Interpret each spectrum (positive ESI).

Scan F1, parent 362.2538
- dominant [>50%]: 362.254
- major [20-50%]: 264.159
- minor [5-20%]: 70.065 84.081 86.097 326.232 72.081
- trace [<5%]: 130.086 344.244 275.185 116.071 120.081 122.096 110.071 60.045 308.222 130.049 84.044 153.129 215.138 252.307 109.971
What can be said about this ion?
Level 4: C18H35NO6 | [M+H]+. Retention time: 148 s.
Peak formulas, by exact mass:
- 362.254: precursor
- 344.244: C18H34NO5+ (H2O lost)
- 326.232: C18H32NO4+ (2 H2O lost)
- 308.222: C18H30NO3+ (3 H2O lost)
- 275.185: C14H27O5+ (C4H9NO lost)
- 264.159: C15H22NO3+ (C3H14O3 lost)
- 130.086: C6H12NO2+
- 130.049: C5H8NO3+
- 122.096: C8H12N+
- 120.081: C8H10N+
- 116.071: C5H10NO2+
- 86.097: C5H12N+
- 84.081: C5H10N+
- 84.044: C4H6NO+
- 72.081: C4H10N+
- 70.065: C4H8N+
- 60.045: C2H6NO+

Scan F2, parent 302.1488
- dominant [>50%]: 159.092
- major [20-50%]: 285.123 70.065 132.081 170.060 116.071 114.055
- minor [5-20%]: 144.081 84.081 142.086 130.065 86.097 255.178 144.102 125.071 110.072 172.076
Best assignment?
Ion formula C16H20N3O3+; adduct and structure open. Retention time: 152 s.
Peak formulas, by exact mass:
- 285.123: C16H17N2O3+ (NH3 lost)
- 172.076: C11H10NO+
- 170.060: C11H8NO+
- 159.092: C10H11N2+
- 144.102: C7H14NO2+
- 144.081: C10H10N+
- 142.086: C7H12NO2+
- 132.081: C9H10N+
- 130.065: C9H8N+
- 125.071: C6H9N2O+
- 116.071: C5H10NO2+
- 114.055: C5H8NO2+
- 110.072: C5H8N3+
- 86.097: C5H12N+
- 84.081: C5H10N+
- 70.065: C4H8N+

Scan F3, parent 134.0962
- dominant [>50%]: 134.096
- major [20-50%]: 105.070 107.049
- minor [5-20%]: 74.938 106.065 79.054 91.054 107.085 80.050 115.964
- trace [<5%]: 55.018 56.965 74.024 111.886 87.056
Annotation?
Ion formula C9H12N+; adduct and structure open. May be an in-source fragment. Retention time: 112 s.
Peak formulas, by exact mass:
- 134.096: precursor
- 107.085: C8H11+ (HCN lost)
- 106.065: C7H8N+ (C2H4 lost)
- 105.070: C8H9+ (CH3N lost)
- 91.054: C7H7+ (C2H5N lost)
- 80.050: C5H6N+ (C4H6 lost)
- 79.054: C6H7+ (C3H5N lost)

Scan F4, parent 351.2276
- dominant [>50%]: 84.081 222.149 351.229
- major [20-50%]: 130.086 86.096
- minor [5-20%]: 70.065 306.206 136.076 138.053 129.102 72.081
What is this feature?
Formula C19H30N2O4 ([M+H]+), rings plus double bonds: 6. No structure assigned. Retention time: 131 s.
Peak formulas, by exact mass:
- 351.229: precursor
- 306.206: C18H28NO3+ (CH3NO lost)
- 222.149: C13H20NO2+
- 136.076: C8H10NO+
- 130.086: C6H12NO2+
- 129.102: C6H13N2O+
- 86.096: C5H12N+
- 84.081: C5H10N+
- 72.081: C4H10N+
- 70.065: C4H8N+

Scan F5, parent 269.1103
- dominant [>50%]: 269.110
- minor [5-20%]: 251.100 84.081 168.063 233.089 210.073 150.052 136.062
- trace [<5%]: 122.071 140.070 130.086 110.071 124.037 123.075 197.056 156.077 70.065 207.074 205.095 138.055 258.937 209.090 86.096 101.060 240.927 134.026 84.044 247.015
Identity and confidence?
Ion formula C10H18N2NaO5+; adduct and structure open. This ion alone may not settle the call. Retention time: 16 s.
Peak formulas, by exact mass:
- 269.110: precursor
- 251.100: C10H16N2NaO4+ (H2O lost)
- 210.073: C8H13NNaO4+ (C2H5NO lost)
- 209.090: C8H14N2NaO3+ (C2H4O2 lost)
- 207.074: C8H12N2NaO3+ (C2H6O2 lost)
- 205.095: C9H14N2NaO2+ (CH2O2 + H2O lost)
- 168.063: C6H11NNaO3+
- 150.052: C6H9NNaO2+
- 140.070: C7H10NO2+
- 138.055: C7H8NO2+
- 130.086: C6H12NO2+
- 124.037: C4H7NNaO2+
- 101.060: C5H9O2+
- 86.096: C5H12N+
- 84.081: C5H10N+
- 84.044: C4H6NO+
- 70.065: C4H8N+

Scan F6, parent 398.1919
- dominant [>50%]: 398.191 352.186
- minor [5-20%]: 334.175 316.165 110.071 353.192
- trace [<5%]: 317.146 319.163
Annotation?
Ion formula probably C18H28N3O7+. Retention time: 136 s.
Peak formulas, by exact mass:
- 398.191: precursor
- 352.186: C17H26N3O5+ (CH2O2 lost)
- 334.175: C17H24N3O4+ (CH2O2 + H2O lost)
- 316.165: C17H22N3O3+ (CH6O4 lost)
- 110.071: C5H8N3+

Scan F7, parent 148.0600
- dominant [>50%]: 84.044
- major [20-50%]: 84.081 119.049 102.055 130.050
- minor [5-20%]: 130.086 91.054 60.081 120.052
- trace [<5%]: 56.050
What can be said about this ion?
Ion formula C5H10NO4+; adduct and structure open. Likely class: Carboxylic acids and derivatives. Retention time: 23 s.
Peak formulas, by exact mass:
- 130.050: C5H8NO3+ (H2O lost)
- 102.055: C4H8NO2+ (CH2O2 lost)
- 84.044: C4H6NO+ (CH2O2 + H2O lost)
- 60.081: C3H10N+ (C2O4 lost)
- 56.050: C3H6N+ (C2H4O4 lost)

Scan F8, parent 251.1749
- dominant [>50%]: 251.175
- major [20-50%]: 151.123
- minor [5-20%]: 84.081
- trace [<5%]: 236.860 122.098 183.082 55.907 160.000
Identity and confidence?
Ion formula C14H23N2O2+; adduct and structure open. Retention time: 121 s.
Peak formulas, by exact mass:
- 251.175: precursor
- 151.123: C9H15N2+
- 84.081: C5H10N+

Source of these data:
Source: Mus musculus
MS platform: Q Exactive
Treatment: MV
Sleep: ad libitum
Time: post stress
Strain: C57BL/6N
Extract: methanol-water (1:1)
Latitude and longitude as deposited: 42.06 N, 87.67 W
Method: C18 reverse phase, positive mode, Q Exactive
Material: stool
Study: ONR Primary - Stool
Repository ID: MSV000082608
